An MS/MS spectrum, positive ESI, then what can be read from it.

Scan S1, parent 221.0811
81.0708 ... 5 <C6H9+>;
91.0550 ... 6 <C7H7+>;
95.0863 ... 5;
105.0703 ... 7 <C8H9+>;
115.0548 ... 14 <C9H7+>;
123.0446 ... 21 <C7H7O2+ (C5H6O2 lost)>;
128.0623 ... 5;
129.0703 ... 15 <C10H9+ (C2H4O4 lost)>;
133.0650 ... 5 <C9H9O+ (C3H4O3 lost)>;
143.0495 ... 11 <C10H7O+ (C2H6O3 lost)>;
145.0648 ... 6 <C10H9O+ (C2H4O3 lost)>;
157.0651 ... 10 <C11H9O+ (CH2O2 + H2O lost)>;
161.0600 ... 100 <C10H9O2+ (C2H4O2 lost)>;
173.0600 ... 40 <C11H9O2+ (CH4O2 lost)>;
175.0752 ... 9 <C11H11O2+ (CH2O2 lost)>;
203.0705 ... 8 <C12H11O3+ (H2O lost)>;
203.1072 ... 5;
221.0805 ... 6 <precursor>
Assignment: Ion formula C12H13O4+; adduct and structure open. (p = 0.99). CE 27.5.

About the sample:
Source given for the study: Zanthoxylum armatum
MS platform: Q Exactive
Title: Reference metabolome of Zanthoxylum armatum, several tissues, redundant spectra removed
